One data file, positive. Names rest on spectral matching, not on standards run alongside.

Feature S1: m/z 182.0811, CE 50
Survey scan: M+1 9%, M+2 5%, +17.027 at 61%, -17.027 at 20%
#1 136.0759   100 [C8H10NO+ loss of CH2O2]
#2 123.0443   35 [C7H7O2+ loss of C2H5NO]
#3 119.0489   46 [C8H7O+ loss of CH5NO2]
#4 91.0543   38 [C7H7+ loss of C2H5NO3]
#5 78.9908   37
What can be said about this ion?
Likely formula C9H11NO3 ([M+H]+, ion C9H12NO3+). Estimated probability 0.73. tR 431 s.
Possible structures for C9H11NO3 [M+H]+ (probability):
  Tyrosine, NC(Cc1ccc(O)cc1)C(=O)O 26%
  3-Hydroxyphenylalanine, NC(Cc1cccc(O)c1)C(=O)O 5%
  o-Tyrosine, NC(Cc1ccccc1O)C(=O)O 4%
  not listed 65%

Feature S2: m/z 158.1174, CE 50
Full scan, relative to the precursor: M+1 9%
#1 158.1169   42 [C8H16NO2+ precursor]
#2 112.1120   100 [C7H14N+ loss of CH2O2]
#3 112.0754   6 [C6H10NO+ loss of C2H6O]
#4 56.0494   9 [C3H6N+]
Which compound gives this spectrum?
Ion formula C8H16NO2+; adduct and structure open. Likely class: Carboxylic acids and derivatives. Estimated probability 0.99. tR 431 s.

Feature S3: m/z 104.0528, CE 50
#1 87.0440   11
#2 61.0107   59 [C2H5S+ loss of C2H5N]
#3 58.0652   17 [C3H8N+ loss of CH2S]
#4 57.0336   6
#5 56.0494   100 [C3H6N+ loss of CH4S]
What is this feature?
Ion formula C4H10NS+; adduct and structure open. May be an in-source fragment. Estimated probability 1.00. tR 431 s.

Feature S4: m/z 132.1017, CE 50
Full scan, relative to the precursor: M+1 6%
#1 132.1018   4 [C6H14NO2+ precursor]
#2 86.0963   100 [C5H12N+ loss of CH2O2]
#3 86.0601   4
#4 84.0442   3
#5 69.0698   4 [C5H9+ loss of CH5NO2]
#6 68.0494   5
#7 58.0287   6
#8 57.0334   25
#9 56.0494   8
#10 44.0495   13 [C2H6N+ loss of C4H8O2]
#11 41.0385   5 [C3H5+ loss of C3H9NO2]
What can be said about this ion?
[M+H]+ of C6H13NO2. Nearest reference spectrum Leucine, O=C(O)C(N)CC(C)C; the fit is partial, so an isomer is as likely. tR 432 s.

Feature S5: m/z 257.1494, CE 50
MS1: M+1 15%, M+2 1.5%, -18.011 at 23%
#1 126.0552   17 [C6H8NO2+]
#2 112.1121   14 [C7H14N+]
#3 98.0965   100 [C6H12N+]
#4 98.0600   98 [C5H8NO+]
#5 84.0810   18 [C5H10N+]
#6 70.0649   41 [C4H8N+]
#7 70.0604   8
Best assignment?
Likely formula C12H20N2O4 ([M+H]+, ion C12H21N2O4+). Likely class: Carboxylic acids and derivatives. Estimated probability 0.74. tR 429 s.
Possible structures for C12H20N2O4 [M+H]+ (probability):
  CCC(C)C(NC(=O)CN1CCCC1=O)C(=O)O 10%
  CC(C)CC(NC(=O)C1CCCN1C=O)C(=O)O (in silico) 6%
  CCC(C)C(NC(=O)C1CCCN1C=O)C(=O)O (in silico) 5%
  CC(C)CC(NC(=O)CN1CCCC1=O)C(=O)O 3%
  not listed 76%

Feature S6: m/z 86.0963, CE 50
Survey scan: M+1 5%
#1 86.0964   100 [C5H12N+ precursor]
#2 69.0698   11 [C5H9+ loss of NH3]
#3 69.0332   1
#4 57.0572   2
#5 44.0494   24 [C2H6N+ loss of C3H6]
#6 43.0542   6 [C3H7+ loss of C2H5N]
#7 42.0337   2 [C2H4N+ loss of C3H8]
#8 41.0386   7 [C3H5+ loss of C2H7N]
Annotation?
Ion formula C5H12N+; adduct and structure open. May be an in-source fragment. Estimated probability 1.00. tR 430 s.

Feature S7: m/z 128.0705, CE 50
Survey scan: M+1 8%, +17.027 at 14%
#1 128.0707   73 [C6H10NO2+ precursor]
#2 100.0758   51 [C5H10NO+ loss of CO]
#3 82.0651   100 [C5H8N+ loss of CH2O2]
#4 70.0653   42 [C4H8N+ loss of C2H2O2]
#5 59.0757   22
#6 55.0542   29 [C4H7+ loss of C2H3NO2]
Identity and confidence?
Likely formula C6H9NO2 ([M+H]+, ion C6H10NO2+). Estimated probability 0.78. tR 431 s.

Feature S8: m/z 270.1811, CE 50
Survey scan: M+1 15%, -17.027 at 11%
#1 242.1856   36 [C12H24N3O2+ loss of CO]
#2 225.1601   100 [C12H21N2O2+ loss of CH3NO]
#3 211.1445   31 [C11H19N2O2+ loss of C2H5NO]
#4 197.1652   27 [C11H21N2O+ loss of C2H3NO2]
#5 141.1018   37 [C7H13N2O+]
#6 127.1619   23
#7 112.0760   83 [C6H10NO+]
#8 86.0964   70 [C5H12N+]
#9 85.0402   23 [C3H5N2O+]
#10 84.0808   52 [C5H10N+]
What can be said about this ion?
Ion formula C13H24N3O3+; adduct and structure open. Likely class: Carboxylic acids and derivatives. Estimated probability 0.94. tR 430 s.

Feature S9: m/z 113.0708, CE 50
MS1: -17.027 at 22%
#1 113.0714   84 [C5H9N2O+ precursor]
#2 56.0322   25
#3 44.0494   100 [C2H6N+ loss of C3H3NO]
#4 41.9987   26
Best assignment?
Ion formula C5H9N2O+; adduct and structure open. Estimated probability 0.94. tR 429 s.

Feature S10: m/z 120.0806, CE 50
#1 120.0807   100 [C8H10N+ precursor]
#2 118.0656   2
#3 103.0541   47 [C8H7+ loss of NH3]
#4 102.0550   4
#5 95.0488   2
#6 93.0698   9 [C7H9+ loss of HCN]
#7 91.0539   6 [C7H7+ loss of CH3N]
#8 77.0385   3 [C6H5+ loss of C2H5N]
#9 74.0600   29
#10 57.0334   3
#11 56.0494   23 [C3H6N+ loss of C5H4]
#12 42.0336   2 [C2H4N+ loss of C6H6]
Best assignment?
Ion formula C8H10N+; adduct and structure open. May be an in-source fragment. Estimated probability 1.00. tR 429 s.

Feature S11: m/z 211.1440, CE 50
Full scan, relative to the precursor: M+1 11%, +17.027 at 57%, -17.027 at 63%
#1 211.1425   9 [C11H19N2O2+ precursor]
#2 183.1140   7
#3 126.0547   11 [C6H8NO2+ loss of C5H11N]
#4 111.0555   16 [C5H7N2O+]
#5 110.0038   6
#6 98.0599   100 [C5H8NO+]
#7 84.0445   8 [C4H6NO+]
#8 83.0603   7 [C4H7N2+]
#9 72.0806   11 [C4H10N+]
#10 70.0651   66 [C4H8N+]
#11 58.9620   6
#12 56.0495   7 [C3H6N+]
Which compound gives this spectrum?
Ion formula C11H19N2O2+; adduct and structure open. Likely class: Carboxylic acids and derivatives. Estimated probability 1.00. tR 429 s.

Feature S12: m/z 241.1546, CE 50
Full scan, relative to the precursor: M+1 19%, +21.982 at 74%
#1 241.1553   32 [C12H21N2O3+ precursor]
#2 86.0964   68 [C5H12N+]
#3 72.0807   100 [C4H10N+]
#4 70.0651   23 [C4H8N+]
#5 55.0542   17 [C4H7+]
Annotation?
Ion formula C12H21N2O3+; adduct and structure open. Estimated probability 0.99. tR 431 s.

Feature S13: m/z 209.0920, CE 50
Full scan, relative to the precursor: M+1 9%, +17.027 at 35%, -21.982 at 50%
#1 202.7740   14
#2 181.0974   23 [C9H13N2O2+ loss of CO]
#3 129.9294   12
#4 84.0442   74 [C4H6NO+]
#5 70.0651   100 [C4H8N+]
#6 69.0925   11
Which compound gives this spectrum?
Ion formula C10H13N2O3+; adduct and structure open. Likely class: Carboxylic acids and derivatives. Estimated probability 1.00. tR 431 s.
Possible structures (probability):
  1,7-diazatricyclo[7.3.0.03,7]dodecane-2,6,8-trione, O=C1C2CCC(=O)N2C(=O)C2CCCN12 as [M+H]+ 21%
  Cyclo(Pro-Glu), O=C(O)CCC1NC(=O)C2CCCN2C1=O as [M+H-H2O]+ 10%
  PyroGlu-Pro, O=C1CCC(C(=O)N2CCCC2C(=O)O)N1 as [M+H-H2O]+ 6%
  not listed 63%

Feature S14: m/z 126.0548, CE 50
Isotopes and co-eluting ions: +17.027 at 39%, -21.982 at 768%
#1 126.0553   100 [C6H8NO2+ precursor]
#2 98.0602   41 [C5H8NO+ loss of CO]
#3 70.0651   58 [C4H8N+ loss of C2O2]
Which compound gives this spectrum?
Ion formula C6H8NO2+; adduct and structure open. Estimated probability 1.00. tR 428 s.

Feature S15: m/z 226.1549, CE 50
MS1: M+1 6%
#1 209.1286   100 [C11H17N2O2+ loss of NH3]
#2 125.0712   52 [C6H9N2O+]
#3 112.1394   17
#4 84.0805   21 [C5H10N+]
#5 70.0651   69 [C4H8N+]
#6 56.9524   16
What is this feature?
Ion formula C11H20N3O2+; adduct and structure open. Likely class: Carboxylic acids and derivatives. Estimated probability 0.99. tR 428 s.

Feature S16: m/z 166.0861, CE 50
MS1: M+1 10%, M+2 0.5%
#1 120.0807   100 [C8H10N+ loss of CH2O2]
#2 103.0541   15 [C8H7+ loss of CH5NO2]
#3 93.0699   3 [C7H9+ loss of C2H3NO2]
#4 70.0652   4
Best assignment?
[M+H]+ of Phenylalanine (C9H11NO2); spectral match. NC(Cc1ccccc1)C(=O)O. Class: Organic acids and derivatives / Carboxylic acids and derivatives. tR 432 s.

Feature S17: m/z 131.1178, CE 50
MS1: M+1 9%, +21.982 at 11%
#1 131.1176   27 [C6H15N2O+ precursor]
#2 114.0912   50 [C6H12NO+ loss of NH3]
#3 103.0541   25
#4 86.0964   100 [C5H12N+ loss of CH3NO]
#5 85.0838   20
#6 85.0403   10
#7 72.0805   19 [C4H10N+ loss of C2H5NO]
#8 69.0699   65 [C5H9+ loss of CH6N2O]
#9 58.0288   41 [C2H4NO+ loss of C4H11N]
#10 57.0337   16 [C3H5O+ loss of C3H10N2]
#11 46.0289   35 [CH4NO+ loss of C5H11N]
#12 41.0384   14 [C3H5+ loss of C3H10N2O]
Annotation?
Likely formula C6H14N2O ([M+H]+, ion C6H15N2O+). Estimated probability 0.97. tR 430 s.
Possible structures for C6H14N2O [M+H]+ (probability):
  N-(5-aminopentyl)formamide, NCCCCCNC=O 45%
  not listed 55%

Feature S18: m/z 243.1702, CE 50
#1 226.7515   13
#2 197.1282   17 [C10H17N2O2+ loss of C2H6O]
#3 126.0549   19 [C6H8NO2+]
#4 109.0601   10 [C2H9N2O3+]
#5 98.0965   100 [C6H12N+]
#6 98.0600   92 [C5H8NO+]
#7 86.0967   33 [C5H12N+]
#8 84.0808   43 [C5H10N+]
#9 84.0445   19 [C4H6NO+]
#10 70.0651   50 [C4H8N+]
Annotation?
Ion formula C12H23N2O3+; adduct and structure open. Estimated probability 0.96. tR 431 s.

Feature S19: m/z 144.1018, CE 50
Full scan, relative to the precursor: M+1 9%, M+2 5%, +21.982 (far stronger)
#1 144.1018   36 [C7H14NO2+ precursor]
#2 102.0549   5 [C4H8NO2+ loss of C3H6]
#3 98.0963   100 [C6H12N+ loss of CH2O2]
#4 98.0600   35 [C5H8NO+ loss of C2H6O]
#5 70.0650   26 [C4H8N+ loss of C3H6O2]
#6 55.0543   11 [C4H7+ loss of C3H7NO2]
Which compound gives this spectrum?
Ion formula C7H14NO2+; adduct and structure open. Estimated probability 1.00. tR 430 s.

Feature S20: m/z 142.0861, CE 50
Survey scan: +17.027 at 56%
#1 142.0861   100 [C7H12NO2+ precursor]
#2 114.0911   25 [C6H12NO+ loss of CO]
#3 96.0807   44 [C6H10N+ loss of CH2O2]
#4 70.0651   100 [C4H8N+ loss of C3H4O2]
What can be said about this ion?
Ion formula C7H12NO2+; adduct and structure open. Estimated probability 1.00. tR 431 s.
Possible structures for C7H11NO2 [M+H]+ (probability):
  CC1OC(=O)C2CCCN12 14%
  not listed 86%

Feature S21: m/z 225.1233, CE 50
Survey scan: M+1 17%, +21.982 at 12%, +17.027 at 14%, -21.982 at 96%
#1 225.1231   36 [C11H17N2O3+ precursor]
#2 197.1306   19
#3 126.0556   19 [C6H8NO2+ loss of C5H9NO]
#4 111.0554   49 [C5H7N2O+]
#5 98.0604   51 [C5H8NO+]
#6 86.0965   77 [C5H12N+]
#7 86.0603   30 [C4H8NO+]
#8 84.0445   100 [C4H6NO+]
#9 58.0652   35 [C3H8N+]
Annotation?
Ion formula C11H17N2O3+; adduct and structure open. Estimated probability 0.99. tR 430 s.

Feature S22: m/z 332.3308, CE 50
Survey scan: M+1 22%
#1 332.3312   42 [C23H42N+ precursor]
#2 240.2687   22 [C16H34N+ loss of C7H8]
#3 91.0542   100 [C7H7+]
#4 58.0651   39 [C3H8N+]
Identity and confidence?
Ion formula C23H42N+; adduct and structure open. Likely class: Benzene and substituted derivatives. Estimated probability 1.00. tR 432 s.

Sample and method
MS platform: Thermo Orbitrap Exploris 240
Run type: blank
This injection: material: Bacterial cells
Data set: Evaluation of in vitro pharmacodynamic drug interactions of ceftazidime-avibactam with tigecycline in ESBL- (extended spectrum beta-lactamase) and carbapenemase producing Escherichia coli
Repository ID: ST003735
